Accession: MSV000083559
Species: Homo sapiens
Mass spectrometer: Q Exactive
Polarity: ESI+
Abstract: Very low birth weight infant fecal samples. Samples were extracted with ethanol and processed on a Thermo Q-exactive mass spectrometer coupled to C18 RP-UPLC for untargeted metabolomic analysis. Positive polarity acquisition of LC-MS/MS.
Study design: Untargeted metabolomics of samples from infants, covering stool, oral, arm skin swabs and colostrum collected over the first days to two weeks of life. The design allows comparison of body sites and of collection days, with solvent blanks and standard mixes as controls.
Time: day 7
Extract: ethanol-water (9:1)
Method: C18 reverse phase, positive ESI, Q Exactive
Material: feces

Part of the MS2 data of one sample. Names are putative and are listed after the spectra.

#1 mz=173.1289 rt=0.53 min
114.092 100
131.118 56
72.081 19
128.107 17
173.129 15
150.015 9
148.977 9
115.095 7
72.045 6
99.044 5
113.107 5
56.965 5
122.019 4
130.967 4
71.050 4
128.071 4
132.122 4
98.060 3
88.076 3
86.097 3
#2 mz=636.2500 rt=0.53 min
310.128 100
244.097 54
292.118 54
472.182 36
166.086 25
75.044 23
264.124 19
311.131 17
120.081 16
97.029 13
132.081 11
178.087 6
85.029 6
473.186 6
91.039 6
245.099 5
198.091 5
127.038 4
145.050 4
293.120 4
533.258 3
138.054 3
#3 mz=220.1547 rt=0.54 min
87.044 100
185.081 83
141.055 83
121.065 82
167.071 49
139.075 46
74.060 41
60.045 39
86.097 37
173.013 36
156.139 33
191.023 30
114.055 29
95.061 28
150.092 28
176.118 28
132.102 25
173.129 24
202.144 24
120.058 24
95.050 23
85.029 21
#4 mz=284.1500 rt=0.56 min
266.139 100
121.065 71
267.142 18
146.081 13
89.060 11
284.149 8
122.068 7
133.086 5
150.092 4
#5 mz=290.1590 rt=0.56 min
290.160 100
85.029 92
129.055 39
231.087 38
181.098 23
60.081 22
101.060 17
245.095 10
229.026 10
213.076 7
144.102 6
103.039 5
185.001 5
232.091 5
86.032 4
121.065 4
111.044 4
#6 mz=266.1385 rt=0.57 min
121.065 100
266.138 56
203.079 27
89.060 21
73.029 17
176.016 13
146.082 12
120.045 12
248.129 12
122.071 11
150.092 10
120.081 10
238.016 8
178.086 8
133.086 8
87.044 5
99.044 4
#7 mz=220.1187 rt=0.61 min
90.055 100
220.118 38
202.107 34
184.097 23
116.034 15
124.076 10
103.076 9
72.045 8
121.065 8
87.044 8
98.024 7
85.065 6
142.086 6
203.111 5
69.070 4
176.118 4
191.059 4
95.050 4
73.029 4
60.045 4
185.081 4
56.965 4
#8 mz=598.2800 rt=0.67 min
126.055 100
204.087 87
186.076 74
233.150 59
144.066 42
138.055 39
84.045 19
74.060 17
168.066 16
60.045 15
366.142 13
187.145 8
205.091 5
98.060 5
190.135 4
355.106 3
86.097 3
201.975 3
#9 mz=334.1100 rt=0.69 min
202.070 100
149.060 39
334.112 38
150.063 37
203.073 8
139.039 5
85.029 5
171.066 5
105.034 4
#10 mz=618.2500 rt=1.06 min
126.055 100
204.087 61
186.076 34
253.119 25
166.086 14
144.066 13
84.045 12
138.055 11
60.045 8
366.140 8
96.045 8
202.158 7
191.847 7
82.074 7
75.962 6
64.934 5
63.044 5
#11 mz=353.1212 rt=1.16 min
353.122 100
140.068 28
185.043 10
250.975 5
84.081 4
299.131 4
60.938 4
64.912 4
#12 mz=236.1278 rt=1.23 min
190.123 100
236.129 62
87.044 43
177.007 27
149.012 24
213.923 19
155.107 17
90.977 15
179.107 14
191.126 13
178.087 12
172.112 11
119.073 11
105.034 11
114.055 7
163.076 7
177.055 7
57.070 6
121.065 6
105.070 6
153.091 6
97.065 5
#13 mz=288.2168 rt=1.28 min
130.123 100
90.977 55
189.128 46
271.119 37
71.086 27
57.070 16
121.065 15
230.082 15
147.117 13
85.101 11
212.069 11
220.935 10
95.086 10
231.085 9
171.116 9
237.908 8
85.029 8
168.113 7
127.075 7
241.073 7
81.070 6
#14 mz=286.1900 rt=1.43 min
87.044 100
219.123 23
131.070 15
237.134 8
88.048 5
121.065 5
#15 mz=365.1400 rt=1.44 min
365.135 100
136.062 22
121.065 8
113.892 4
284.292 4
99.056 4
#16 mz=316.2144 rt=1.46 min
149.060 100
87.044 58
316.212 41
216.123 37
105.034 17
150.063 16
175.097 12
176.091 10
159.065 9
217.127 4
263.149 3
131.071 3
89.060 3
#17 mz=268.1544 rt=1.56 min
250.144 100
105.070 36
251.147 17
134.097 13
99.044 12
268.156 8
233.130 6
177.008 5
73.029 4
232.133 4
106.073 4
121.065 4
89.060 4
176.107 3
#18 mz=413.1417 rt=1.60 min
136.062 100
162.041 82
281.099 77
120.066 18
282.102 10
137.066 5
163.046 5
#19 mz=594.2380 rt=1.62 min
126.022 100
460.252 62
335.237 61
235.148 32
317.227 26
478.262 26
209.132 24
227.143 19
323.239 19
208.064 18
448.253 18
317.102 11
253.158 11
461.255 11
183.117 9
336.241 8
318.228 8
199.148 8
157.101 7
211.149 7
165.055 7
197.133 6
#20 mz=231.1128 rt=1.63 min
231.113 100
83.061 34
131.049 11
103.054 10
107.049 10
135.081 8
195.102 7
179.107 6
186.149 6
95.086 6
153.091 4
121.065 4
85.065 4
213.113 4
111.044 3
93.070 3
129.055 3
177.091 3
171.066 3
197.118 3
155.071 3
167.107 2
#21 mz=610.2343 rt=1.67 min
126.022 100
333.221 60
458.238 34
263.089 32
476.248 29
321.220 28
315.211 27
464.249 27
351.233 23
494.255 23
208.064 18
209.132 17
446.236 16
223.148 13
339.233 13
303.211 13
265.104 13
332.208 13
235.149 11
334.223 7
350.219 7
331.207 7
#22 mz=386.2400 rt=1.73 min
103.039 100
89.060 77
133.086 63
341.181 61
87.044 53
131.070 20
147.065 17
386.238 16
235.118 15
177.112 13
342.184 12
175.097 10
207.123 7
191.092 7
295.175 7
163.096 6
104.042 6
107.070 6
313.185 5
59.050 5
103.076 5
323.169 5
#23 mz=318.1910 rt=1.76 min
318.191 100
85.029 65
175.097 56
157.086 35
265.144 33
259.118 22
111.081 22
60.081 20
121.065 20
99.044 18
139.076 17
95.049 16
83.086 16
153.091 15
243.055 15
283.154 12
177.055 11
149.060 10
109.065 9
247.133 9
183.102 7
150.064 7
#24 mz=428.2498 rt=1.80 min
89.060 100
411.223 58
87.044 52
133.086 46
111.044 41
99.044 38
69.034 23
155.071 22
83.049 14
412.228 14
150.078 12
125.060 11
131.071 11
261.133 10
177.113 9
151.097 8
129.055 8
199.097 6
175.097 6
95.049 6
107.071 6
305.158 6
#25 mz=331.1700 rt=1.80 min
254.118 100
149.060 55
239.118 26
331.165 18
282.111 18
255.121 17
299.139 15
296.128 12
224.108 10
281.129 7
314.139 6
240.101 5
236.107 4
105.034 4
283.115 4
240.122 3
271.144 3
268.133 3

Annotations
1 (173.1289): Level 2: N-(4-acetamidobutyl)acetamide | C8H16N2O2 | [M+H]+ | CC(=O)NCCCCNC(C)=O.
Peaks:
  71.050 C4H7O+ loss of C4H10N2O
  72.045 C3H6NO+ loss of C5H11NO
  72.081 C4H10N+ loss of C4H7NO2
  86.097 C5H12N+ loss of C3H5NO2
  99.044 C5H7O2+ loss of C3H10N2
  113.107 C6H13N2+ loss of C2H4O2
  114.092 C6H12NO+ (piece *CCCCNC(C)=O)
  128.071 C6H10NO2+ loss of C2H7N
  128.107 C7H14NO+ loss of CH3NO
  131.118 C6H15N2O+ loss of C2H2O
  173.129 precursor
2 (636.2500): Composition C27H42NO16+; not identified further.
Peaks:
  75.044 C3H7O2+
  85.029 C4H5O2+
  91.039 C3H7O3+
  97.029 C5H5O2+
  120.081 C8H10N+
  127.038 C6H7O3+
  132.081 C9H10N+
  166.086 C9H12NO2+
  178.087 C10H12NO2+
  198.091 C13H12NO+
  244.097 C14H14NO3+
  264.124 C14H18NO4+
  292.118 C15H18NO5+
  310.128 C15H20NO6+
  472.182 C21H30NO11+ loss of C6H12O5
3 (220.1547): Composition C10H22NO4+; not identified further.
Peaks:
  60.045 C2H6NO+ loss of C8H16O3
  74.060 C3H8NO+ loss of C7H14O3
  85.029 C4H5O2+ loss of C6H17NO2
  86.097 C5H12N+ loss of C5H10O4
  87.044 C4H7O2+ loss of C6H15NO2
  95.050 C6H7O+ loss of C4H15NO3
  114.055 C5H8NO2+ loss of C5H14O2
  120.058 C8H8O+•
  121.065 C8H9O+ loss of C2H13NO3
  132.102 C6H14NO2+ loss of C4H8O2
  139.075 C8H11O2+ loss of C2H11NO2
  150.092 C9H12NO+ loss of CH10O3
  156.139 C9H18NO+ loss of CH2O2 + H2O
  202.144 C10H20NO3+ loss of H2O
4 (284.1500): Likely formula C14H21NO5 ([M+H]+, ion C14H22NO5+).
Peaks:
  89.060 C4H9O2+ loss of C10H13NO3
  121.065 C8H9O+ loss of C6H13NO4
  133.086 C6H13O3+ loss of C8H9NO2
  146.081 C6H12NO3+ loss of C8H10O2
  266.139 C14H20NO4+ loss of H2O
  284.149 precursor
5 (290.1590): [M+H]+ of CAR 6:1;O2, C13H23NO6 (rule-based lipid annotation).
Peaks:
  60.081 C3H10N+
  85.029 C4H5O2+
  101.060 C5H9O2+ loss of C8H15NO4
  103.039 C4H7O3+ loss of C9H17NO3
  121.065 C8H9O+ loss of C5H15NO5
  129.055 C6H9O3+ loss of C7H15NO3
  144.102 C7H14NO2+ loss of C6H10O4
  213.076 C10H13O5+ loss of C3H11NO
  231.087 C10H15O6+ loss of C3H9N
  290.160 precursor
6 (266.1385): Composition C14H20NO4+; not identified further.
Peaks:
  73.029 C3H5O2+ loss of C11H15NO2
  87.044 C4H7O2+ loss of C10H13NO2
  99.044 C5H7O2+ loss of C9H13NO2
  120.045 C7H6NO+ loss of C7H14O3
  120.081 C8H10N+ loss of C6H10O4
  121.065 C8H9O+ loss of C6H11NO3
  146.082 C6H12NO3+ loss of C8H8O
  150.092 C9H12NO+ loss of C5H8O3
  178.086 C10H12NO2+ loss of C4H8O2
  248.129 C14H18NO3+ loss of H2O
  266.138 precursor
7 (220.1187): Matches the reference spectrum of pantothenic acid. Formula C9H17NO5, ion [M+H]+, structure N(CCC(=O)O)C(=O)C(O)C(C)(C)CO.
Peaks:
  69.070 C5H9+ loss of C4H9NO5
  72.045 C3H6NO+ loss of C6H12O4
  73.029 C3H5O2+ loss of C6H13NO3
  85.065 C5H9O+ loss of C4H9NO4
  90.055 C3H8NO2+ loss of C6H10O3
  95.050 C6H7O+ loss of C3H11NO4
  98.024 C4H4NO2+ loss of C5H14O3
  103.076 C5H11O2+ (piece *C(O)C(C)(C)CO)
  116.034 C4H6NO3+ (piece *C(=O)NCCC(=O)O)
  124.076 C7H10NO+ loss of C2H8O4
  142.086 C7H12NO2+ loss of C2H6O3
  184.097 C9H14NO3+ loss of 2 H2O
  202.107 C9H16NO4+ loss of H2O
  220.118 precursor
8 (598.2800): Likely formula C24H43N3O14 ([M+H]+, ion C24H44N3O14+).
Peaks:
  60.045 C2H6NO+
  74.060 C3H8NO+
  84.045 C4H6NO+
  98.060 C5H8NO+
  126.055 C6H8NO2+
  138.055 C7H8NO2+
  144.066 C6H10NO3+
  168.066 C8H10NO3+
  186.076 C8H12NO4+
  187.145 C9H19N2O2+
  204.087 C8H14NO5+
  233.150 C10H21N2O4+
  366.142 C14H24NO10+
Chance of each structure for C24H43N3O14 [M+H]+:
  CCC(C)C(NC(=O)C(N)C(C)OC1OC(CO)C(O)C(OC2OC(CO)C(O)C(O)C2O)C1NC(C)=O)C(=O)O (in silico): 0.08
  CC(=O)NC1C(OC(C)C(N)C(=O)NC(CC(C)C)C(=O)O)OC(CO)C(O)C1OC1OC(CO)C(O)C(O)C1O (in silico): 0.04
  other: 0.88
9 (334.1100): Likely formula C12H17N5O5 ([M+Na]+, ion C12H17N5NaO5+).
Peaks:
  85.029 C4H5O2+
  105.034 C7H5O+
  139.039 C7H7O3+ loss of C5H10N5NaO2
  149.060 C9H9O2+ loss of C3H8N5NaO3
  150.063 C5H9N3NaO+ loss of C7H8N2O4
  171.066 C8H11O4+ loss of C4H6N5NaO
  202.070 C7H9N5NaO+ loss of C5H8O4
  334.112 precursor
Chance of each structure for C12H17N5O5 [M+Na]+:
  N2,N2-Dimethylguanosine, CN(C)c1nc2c(ncn2C2OC(CO)C(O)C2O)c(=O)[nH]1: 0.30
  CCNc1nc2c(ncn2C2OC(CO)C(O)C2O)c(=O)[nH]1: 0.04
  other: 0.66
10 (618.2500): Likely formula C26H39N3O14 ([M+H]+, ion C26H40N3O14+).
Peaks:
  60.045 C2H6NO+
  63.044 C2H7O2+
  84.045 C4H6NO+
  96.045 C5H6NO+
  126.055 C6H8NO2+
  138.055 C7H8NO2+
  144.066 C6H10NO3+
  166.086 C9H12NO2+
  186.076 C8H12NO4+
  204.087 C8H14NO5+
  253.119 C12H17N2O4+
  366.140 C14H24NO10+
11 (353.1212): No annotation.
12 (236.1278): Likely formula C13H17NO3 ([M+H]+, ion C13H18NO3+).
Peaks:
  57.070 C4H9+ loss of C9H9NO3
  87.044 C4H7O2+ loss of C9H11NO
  97.065 C6H9O+ loss of C7H9NO2
  105.034 C7H5O+ loss of C6H13NO2
  105.070 C8H9+ loss of C5H9NO3
  114.055 C5H8NO2+ loss of C8H10O
  119.073 C8H9N+•
  121.065 C8H9O+ loss of C5H9NO2
  153.091 C9H13O2+ loss of C4H5NO
  155.107 C9H15O2+ loss of C4H3NO
  163.076 C10H11O2+ loss of C3H7NO
  172.112 C12H14N+ loss of CH2O2 + H2O
  177.055 C10H9O3+ loss of C3H9N
  178.087 C10H12NO2+ loss of C3H6O
  179.107 C11H15O2+ loss of C2H3NO
  190.123 C12H16NO+ loss of CH2O2
  236.129 precursor
13 (288.2168): Composition C15H30NO4+; not identified further.
Peaks:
  57.070 C4H9+
  71.086 C5H11+
  81.070 C6H9+
  85.029 C4H5O2+
  85.101 C6H13+
  95.086 C7H11+ loss of C8H19NO4
  121.065 C8H9O+ loss of C7H21NO3
  127.075 C7H11O2+ loss of C8H19NO2
  130.123 C7H16NO+ loss of C8H14O3
  147.117 C11H15+ loss of C4H15NO4
  171.116 C13H15+ loss of C2H15NO4
  189.128 C13H17O+ loss of C2H13NO3
14 (286.1900): Unknown.
15 (365.1400): Unknown.
16 (316.2144): No confident match or formula.
17 (268.1544): Level 3: related to the [M+H]+ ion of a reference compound, OCC(O)C(O)C(O)C(CO)NCCc1ccccc1, with -H2O (-18.0106 Da). Ion formula C14H22NO4+. The link is tentative.
Peaks:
  105.070 C8H9+ loss of C6H13NO4
  134.097 C9H12N+ loss of C5H10O4
  176.107 C11H14NO+ loss of C3H8O3
  232.133 C14H18NO2+ loss of 2 H2O
  250.144 C14H20NO3+ loss of H2O
  268.156 precursor
18 (413.1417): Putatively N6-Threonylcarbamoyladenosine (C15H20N6O8, [M+H]+): CC(O)C(NC(=O)Nc1ncnc2c1ncn2C1OC(CO)C(O)C1O)C(=O)O.
Peaks:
  120.066 C4H10NO3+ (piece *NC(C(=O)O)C(C)O)
  136.062 C5H6N5+ protonated adenine
  162.041 C6H4N5O+
  281.099 C10H13N6O4+ (piece *n1cnc2c(NC(=O)NC(C(=O)O)C(C)O)ncnc21)
19 (594.2380): Composition C26H44NO10S2+; not identified further.
Peaks:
  126.022 C2H8NO3S+
  157.101 C12H13+
  165.055 C9H9O3+
  183.117 C14H15+
  197.133 C15H17+
  199.148 C15H19+
  208.064 C7H14NO4S+
  209.132 C16H17+
  211.149 C16H19+
  227.143 C16H19O+
  235.148 C18H19+
  253.158 C18H21O+
  317.227 C24H29+
  323.239 C23H31O+
  335.237 C24H31O+
  460.252 C22H38NO9+ loss of C4H6OS2
Chance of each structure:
  CC(CCC(=O)NCCS(=O)(=O)O)C1CCC2C3C(O)C=C4CC(OS(=O)(=O)O)CCC4(C)C3CC(O)C12C as [M+H]+: 0.07
  CC(CCC(=O)NCCS(=O)(=O)O)C1CCC2C3C(OS(=O)(=O)O)CC4CC(O)CCC4(CO)C3CC(O)C12C as [M+H-H2O]+ (in silico): 0.03
  other: 0.90
20 (231.1128): Likely formula C13H14N2O2 ([M+H]+, ion C13H15N2O2+).
Peaks:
  83.061 C4H7N2+ loss of C9H8O2
  93.070 C7H9+ loss of C6H6N2O2
  95.086 C7H11+ loss of C6H4N2O2
  103.054 C8H7+ loss of C5H8N2O2
  107.049 C7H7O+ loss of C6H8N2O
  111.044 C6H7O2+ loss of C7H8N2
  121.065 C8H9O+ loss of C5H6N2O
  131.049 C9H7O+ loss of C4H8N2O
  135.081 C9H11O+ loss of C4H4N2O
  153.091 C9H13O2+ loss of C4H2N2
  177.091 C11H13O2+ loss of C2H2N2
  231.113 precursor
Chance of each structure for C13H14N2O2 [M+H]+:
  2-(4-methylimidazol-1-yl)-3-phenylpropanoic acid, Cc1cn(C(Cc2ccccc2)C(=O)O)cn1: 0.13
  2-(2-methylimidazol-1-yl)-3-phenylpropanoic acid, Cc1nccn1C(Cc1ccccc1)C(=O)O: 0.07
  2-(5-methylimidazol-1-yl)-3-phenylpropanoic acid, Cc1cncn1C(Cc1ccccc1)C(=O)O: 0.05
  other: 0.75
21 (610.2343): Likely formula C26H43NO11S2 ([M+H]+, ion C26H44NO11S2+). Class: Steroids and steroid derivatives.
Peaks:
  126.022 C2H8NO3S+
  208.064 C7H14NO4S+
  209.132 C16H17+
  223.148 C17H19+
  235.149 C18H19+
  263.089 C18H15S+
  265.104 C18H17S+
  303.211 C23H27+
  315.211 C24H27+
  321.220 C23H29O+
  331.207 C24H27O+
  333.221 C24H29O+
  339.233 C23H31O2+
  351.233 C24H31O2+
  446.236 C25H36NO4S+ loss of CH8O7S
  476.248 C22H38NO10+ loss of C4H6OS2
22 (386.2400): Likely formula C16H32O9 ([M+NH4]+, ion C16H36NO9+).
Peaks:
  59.050 C3H7O+
  87.044 C4H7O2+
  89.060 C4H9O2+
  103.039 C4H7O3+
  103.076 C5H11O2+
  107.070 C4H11O3+
  131.070 C6H11O3+
  133.086 C6H13O3+
  147.065 C6H11O4+
  163.096 C7H15O4+
  175.097 C8H15O4+
  177.112 C8H17O4+
  191.092 C8H15O5+ loss of C8H21NO4
  207.123 C9H19O5+ loss of C7H17NO4
  295.175 C13H27O7+ loss of C3H9NO2
  313.185 C13H29O8+ loss of C3H7NO
  323.169 C14H27O8+ loss of C2H9NO
  341.181 C14H29O9+ loss of C2H7N
  386.238 precursor
Chance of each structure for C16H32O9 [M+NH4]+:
  CCOC(=O)COCCOCCOCCOCCOCCOCCO: 0.14
  other: 0.86
23 (318.1910): Level 3: CAR 8:1;O2 | C15H27NO6 | [M+H]+. Only the carbons, unsaturation and extra oxygens of the chain are known.
Peaks:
  60.081 C3H10N+
  83.086 C6H11+
  85.029 C4H5O2+
  95.049 C6H7O+
  99.044 C5H7O2+
  109.065 C7H9O+
  111.081 C7H11O+
  121.065 C8H9O+ loss of C7H19NO5
  139.076 C8H11O2+ loss of C7H17NO4
  149.060 C9H9O2+ loss of C6H19NO4
  153.091 C9H13O2+ loss of C6H15NO4
  157.086 C8H13O3+ loss of C7H15NO3
  175.097 C8H15O4+ loss of C7H13NO2
  183.102 C10H15O3+ loss of C5H13NO3
  247.133 C15H19O3+ loss of H9NO3
  259.118 C12H19O6+ loss of C3H9N
  265.144 C15H21O4+ loss of 2 H2O + NH3
  283.154 C15H23O5+ loss of H2O + NH3
  318.191 precursor
24 (428.2498): Likely formula C18H34O10 ([M+NH4]+, ion C18H38NO10+).
Peaks:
  69.034 C4H5O+
  83.049 C5H7O+
  87.044 C4H7O2+
  89.060 C4H9O2+
  95.049 C6H7O+
  99.044 C5H7O2+
  107.071 C4H11O3+
  111.044 C6H7O2+
  125.060 C7H9O2+
  129.055 C6H9O3+
  131.071 C6H11O3+
  133.086 C6H13O3+
  151.097 C6H15O4+
  155.071 C8H11O3+
  175.097 C8H15O4+
  177.113 C8H17O4+
  199.097 C10H15O4+
  411.223 C18H35O10+ loss of NH3
25 (331.1700): Unknown.
